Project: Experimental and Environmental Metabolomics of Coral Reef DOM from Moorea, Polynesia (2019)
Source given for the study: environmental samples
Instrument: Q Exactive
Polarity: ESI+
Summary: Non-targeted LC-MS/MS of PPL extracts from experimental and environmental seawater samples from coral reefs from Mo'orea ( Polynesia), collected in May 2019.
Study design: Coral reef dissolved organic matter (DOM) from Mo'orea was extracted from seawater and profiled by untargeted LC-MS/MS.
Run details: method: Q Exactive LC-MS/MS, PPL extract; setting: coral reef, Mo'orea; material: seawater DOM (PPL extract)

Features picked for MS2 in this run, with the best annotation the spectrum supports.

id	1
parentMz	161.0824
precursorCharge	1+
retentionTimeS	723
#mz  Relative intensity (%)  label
79.0294  19.9  C4H3N2+ (loss of C4H6N2)
93.0449  20.0  C5H5N2+ (loss of C3H4N2)
95.0605  3.8  C5H7N2+ (loss of C3H2N2)
96.0446  3.4
107.0604  3.3
119.0605  3.7
120.0558  64.6  C6H6N3+ (loss of C2H3N)
121.0636  93.0  C6H7N3+•
134.0715  13.0  C7H8N3+ (loss of HCN)
138.0664  12.6
161.0825  100.0  precursor
//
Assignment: Composition C8H9N4+; not identified further. Estimated probability 1.00.

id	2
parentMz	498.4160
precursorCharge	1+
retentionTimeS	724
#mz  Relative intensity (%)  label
81.0702  61.6  C6H9+
83.0858  39.7  C6H11+
93.0701  55.3  C7H9+
95.0857  57.2  C7H11+
97.1014  27.2  C7H13+
105.0700  27.6  C8H9+
107.0859  38.9  C8H11+
109.1015  67.9  C8H13+
121.1014  25.0  C9H13+
123.1172  44.0  C9H15+
133.1013  99.0  C10H13+
149.1324  19.7  C11H17+
151.1121  89.8  C10H15O+
161.1328  24.9  C12H17+
169.1230  28.1  C10H17O2+
234.1854  47.3  C15H24NO+
245.2273  48.8  C18H29+
263.2375  37.1  C18H31O+
281.2474  19.3  C18H33O2+
299.2579  31.6  C18H35O3+
313.2747  22.5  C19H37O3+
481.3901  100.0  C29H53O5+ (loss of NH3)
//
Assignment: Composition C29H56NO5+; not identified further. Estimated probability 0.99.

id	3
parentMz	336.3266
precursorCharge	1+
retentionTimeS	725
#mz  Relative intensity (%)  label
81.0701  84.4  C6H9+
83.0857  53.1  C6H11+
93.0700  20.5  C7H9+
95.0856  100.0  C7H11+
97.1013  46.6  C7H13+
100.0757  14.3  C5H10NO+
107.0856  18.8  C8H11+
109.1013  61.3  C8H13+
111.1170  21.8  C8H15+
114.0914  15.2  C6H12NO+
119.0857  16.9  C9H11+
121.1013  32.7  C9H13+
123.1171  29.1  C9H15+
133.1013  25.9  C10H13+
135.1169  27.6  C10H15+
137.1326  16.1  C10H17+
147.1170  18.8  C11H15+
149.1327  14.6  C11H17+
161.1325  15.6  C12H17+
301.2893  46.8  C22H37+ (loss of H2O + NH3)
319.3000  77.6  C22H39O+ (loss of NH3)
336.3269  33.1  precursor
//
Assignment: Ion C22H42NO+, likely [M+H]+ of C22H41NO; structure open. Estimated probability 0.95.

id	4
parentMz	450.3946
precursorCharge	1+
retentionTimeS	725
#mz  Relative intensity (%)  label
95.0857  4.9  C7H11+
109.1014  11.0  C8H13+
137.0963  3.8
154.1229  64.6  C9H16NO+
186.1491  100.0  C10H20NO2+
418.3684  3.8
450.3980  10.2  precursor
//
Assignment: Ion C28H52NO3+, likely [M+H]+ of C28H51NO3; structure open. Class: Fatty Acyls. Estimated probability 0.99.
Candidates for C28H51NO3 [M+H]+, with the chance of each: CCCCCCCCC=CCCCCCCCC(=O)NCC1(CC(=O)OC)CCCCC1 (in silico): 15% | something else: 85%

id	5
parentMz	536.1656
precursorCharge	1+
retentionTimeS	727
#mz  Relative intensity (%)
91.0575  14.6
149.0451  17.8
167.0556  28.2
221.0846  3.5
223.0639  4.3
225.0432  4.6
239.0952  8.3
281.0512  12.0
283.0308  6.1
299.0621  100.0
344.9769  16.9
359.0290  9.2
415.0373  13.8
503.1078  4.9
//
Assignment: Unassigned.

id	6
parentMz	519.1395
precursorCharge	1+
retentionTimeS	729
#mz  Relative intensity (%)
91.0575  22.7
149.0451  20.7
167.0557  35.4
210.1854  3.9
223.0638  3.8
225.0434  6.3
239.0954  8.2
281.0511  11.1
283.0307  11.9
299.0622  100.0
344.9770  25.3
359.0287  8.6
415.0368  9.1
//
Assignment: Unknown.

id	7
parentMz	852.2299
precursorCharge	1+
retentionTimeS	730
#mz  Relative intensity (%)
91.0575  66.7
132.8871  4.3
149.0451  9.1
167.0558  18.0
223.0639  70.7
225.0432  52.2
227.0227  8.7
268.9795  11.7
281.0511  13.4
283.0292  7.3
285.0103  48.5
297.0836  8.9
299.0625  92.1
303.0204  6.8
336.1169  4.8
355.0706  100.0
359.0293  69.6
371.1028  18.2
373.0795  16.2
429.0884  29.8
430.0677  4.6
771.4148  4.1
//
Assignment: Not annotated.

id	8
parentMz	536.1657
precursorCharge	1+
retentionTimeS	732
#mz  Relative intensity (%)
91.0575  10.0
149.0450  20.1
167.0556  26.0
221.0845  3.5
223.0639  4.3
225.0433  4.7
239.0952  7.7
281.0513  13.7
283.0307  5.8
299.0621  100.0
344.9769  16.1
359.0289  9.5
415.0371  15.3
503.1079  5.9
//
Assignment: No confident match or formula.

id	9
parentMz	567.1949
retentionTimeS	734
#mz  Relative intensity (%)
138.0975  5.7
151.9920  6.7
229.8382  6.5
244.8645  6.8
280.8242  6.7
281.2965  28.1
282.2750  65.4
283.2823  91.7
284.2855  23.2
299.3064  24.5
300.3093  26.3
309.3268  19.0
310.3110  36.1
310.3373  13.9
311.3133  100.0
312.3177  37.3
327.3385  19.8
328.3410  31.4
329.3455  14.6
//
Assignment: Unknown.

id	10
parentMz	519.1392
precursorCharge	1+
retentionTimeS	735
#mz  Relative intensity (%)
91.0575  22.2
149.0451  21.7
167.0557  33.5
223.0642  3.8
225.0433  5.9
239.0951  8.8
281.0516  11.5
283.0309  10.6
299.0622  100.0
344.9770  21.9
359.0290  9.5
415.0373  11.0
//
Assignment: Unassigned.

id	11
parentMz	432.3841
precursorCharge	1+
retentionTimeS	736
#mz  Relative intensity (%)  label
81.0700  3.7
91.0542  18.9  C7H7+
93.0701  38.6  C7H9+
95.0857  4.2  C7H11+
109.0647  3.1
110.0965  3.4
119.0857  79.9  C9H11+
125.0962  4.0  C8H13O+
136.1123  100.0  C9H14N+
138.1279  4.8  C9H16N+
151.1121  38.9  C10H15O+
168.1386  48.8  C10H18NO+
400.3585  8.4  C27H46NO+ (loss of CH4O)
432.3841  14.2  precursor
//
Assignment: Ion C28H50NO2+, likely [M+H]+ of C28H49NO2; structure open. Estimated probability 0.73.

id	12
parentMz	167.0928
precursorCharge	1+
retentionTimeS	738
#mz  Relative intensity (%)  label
109.0761  4.2  C6H9N2+ (loss of CH2N2O)
125.0823  100.0  C5H9N4+ (loss of C2H2O)
126.0863  4.6
150.1027  7.3
167.0934  11.5  precursor
//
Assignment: Ion C7H11N4O+, likely [M+H]+ of C7H10N4O; structure open. Class: Organonitrogen compounds. Estimated probability 0.95.
Candidates for C7H10N4O [M+H]+, with the chance of each: CC(=O)Nc1nc(C)nc(C)n1 (in silico): 6% | CC(=O)Nc1nnc(C)c(C)n1 (in silico): 5% | N-[6-(methylamino)pyrimidin-4-yl]acetamide, CNc1cc(NC(C)=O)ncn1: 4% | something else: 85%

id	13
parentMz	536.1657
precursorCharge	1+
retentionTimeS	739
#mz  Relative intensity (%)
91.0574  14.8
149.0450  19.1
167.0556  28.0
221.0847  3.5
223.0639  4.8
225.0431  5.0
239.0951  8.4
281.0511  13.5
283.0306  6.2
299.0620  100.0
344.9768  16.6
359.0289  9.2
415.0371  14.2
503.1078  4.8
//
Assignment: Not annotated.

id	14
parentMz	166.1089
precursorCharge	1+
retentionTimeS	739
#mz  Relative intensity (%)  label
124.0872  23.5  C6H10N3+ (loss of CH2N2)
125.0824  100.0  C5H9N4+ (loss of C2H3N)
149.0822  16.3  C7H9N4+ (loss of NH3)
166.1093  32.2  precursor
//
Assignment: Composition C7H12N5+; not identified further. Estimated probability 1.00.

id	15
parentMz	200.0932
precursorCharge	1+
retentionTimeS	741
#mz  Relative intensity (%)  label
105.0450  3.3
107.0603  3.2
109.0398  27.0
118.0402  60.6  C6H4N3+ (loss of C4H6N2)
120.0555  5.6  C6H6N3+ (loss of C4H4N2)
122.0713  6.8  C6H8N3+ (loss of C4H2N2)
132.0560  13.8  C7H6N3+ (loss of C3H4N2)
133.0636  25.8  C7H7N3+•
136.0507  91.7
159.0668  77.2  C8H7N4+ (loss of C2H3N)
160.0746  100.0  C8H8N4+•
168.1382  10.4
173.0820  11.7  C9H9N4+ (loss of HCN)
177.0770  5.9
200.0930  86.6  precursor
//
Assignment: Composition C10H10N5+; not identified further. Estimated probability 0.93.

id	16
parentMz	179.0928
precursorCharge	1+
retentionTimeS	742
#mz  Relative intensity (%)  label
81.0451  6.5  C4H5N2+ (loss of C4H6N2O)
95.0605  22.6  C5H7N2+ (loss of C3H4N2O)
96.0557  5.4  C4H6N3+ (loss of C4H5NO)
97.0399  5.4  C4H5N2O+ (loss of C4H6N2)
97.0763  6.3  C5H9N2+ (loss of C3H2N2O)
110.0716  6.7  C5H8N3+ (loss of C3H3NO)
111.0919  5.2  C6H11N2+ (loss of C2N2O)
120.0560  5.0  C6H6N3+ (loss of C2H5NO)
121.0763  5.2  C7H9N2+ (loss of CH2N2O)
122.0716  3.8
136.0872  9.8  C7H10N3+ (loss of HNCO)
137.0824  100.0  C6H9N4+ (loss of C2H2O)
138.0669  4.6  C6H8N3O+ (loss of C2H3N)
138.1027  11.7
139.1108  3.8
161.0827  8.6  C8H9N4+ (loss of H2O)
162.0864  3.6
162.1032  11.4
179.0937  26.8  precursor
//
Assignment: Composition C8H11N4O+; not identified further. Estimated probability 0.96.

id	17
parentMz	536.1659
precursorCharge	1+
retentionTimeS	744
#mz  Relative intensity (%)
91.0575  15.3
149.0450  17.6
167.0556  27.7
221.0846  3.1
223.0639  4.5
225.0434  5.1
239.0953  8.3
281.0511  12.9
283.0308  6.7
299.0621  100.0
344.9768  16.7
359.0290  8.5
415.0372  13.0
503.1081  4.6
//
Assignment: Not annotated.

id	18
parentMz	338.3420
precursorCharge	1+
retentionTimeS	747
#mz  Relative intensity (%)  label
81.0701  31.5  C6H9+
83.0857  50.6  C6H11+
85.1013  12.0  C6H13+
93.0700  12.3  C7H9+
95.0856  36.0  C7H11+
97.0649  13.8  C6H9O+
97.1013  52.5  C7H13+
100.0757  16.8  C5H10NO+
107.0856  14.3  C8H11+
109.1013  23.9  C8H13+
111.0805  15.5  C7H11O+
111.1169  25.0  C8H15+
114.0914  19.8  C6H12NO+
121.1012  22.9  C9H13+
123.1169  12.8  C9H15+
128.1071  12.9  C7H14NO+
135.1169  27.8  C10H15+
149.1326  20.4  C11H17+
163.1482  11.8  C12H19+
303.3050  31.6  C22H39+ (loss of H2O + NH3)
321.3155  40.2  C22H41O+ (loss of NH3)
338.3420  100.0  precursor
//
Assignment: Composition C22H44NO+; not identified further. Class: Fatty Acyls. May be an in-source fragment. Estimated probability 1.00.

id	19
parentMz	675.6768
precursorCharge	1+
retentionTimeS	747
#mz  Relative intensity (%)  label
81.0701  12.4  C6H9+
83.0858  18.7  C6H11+
85.1013  4.6  C6H13+
93.0701  4.1  C7H9+
95.0856  16.7  C7H11+
97.0649  4.3  C6H9O+
97.1013  19.1  C7H13+
100.0760  7.5  C5H10NO+
107.0857  5.6  C8H11+
109.1014  10.5  C8H13+
111.0805  4.9  C7H11O+
111.1170  10.8  C8H15+
114.0917  7.0  C6H12NO+
121.1013  6.6  C9H13+
123.1168  5.4  C9H15+
128.1075  4.6  C7H14NO+
135.1168  10.9  C10H15+
149.1330  8.8  C11H17+
163.1484  5.2  C12H19+
303.3050  16.0  C22H39+
321.3159  34.5  C22H41O+
338.3421  100.0  C22H44NO+
//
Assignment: Composition C44H87N2O2+; not identified further. Class: Fatty Acyls. Estimated probability 0.99.

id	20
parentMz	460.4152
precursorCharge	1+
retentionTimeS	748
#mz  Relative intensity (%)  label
81.0702  11.9  C6H9+
83.0858  5.7  C6H11+
91.0545  7.3  C7H7+
93.0700  100.0  C7H9+
98.0965  10.7  C6H12N+
105.0700  5.2  C8H9+
107.0861  6.9  C8H11+
109.1014  7.4  C8H13+
110.0966  20.8  C7H12N+
123.0794  9.6
125.0963  4.5  C8H13O+
133.1012  75.1  C10H13+
135.1170  4.3  C10H15+
150.1279  11.3  C10H16N+
151.1120  63.0  C10H15O+
168.1386  40.0  C10H18NO+
187.1486  5.8  C14H19+
196.1698  4.4  C12H22NO+
222.1851  4.7  C14H24NO+
275.2733  4.0  C20H35+
310.3117  15.5  C20H40NO+
460.4170  17.4  precursor
//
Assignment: Composition C30H54NO2+; not identified further. Estimated probability 0.97.
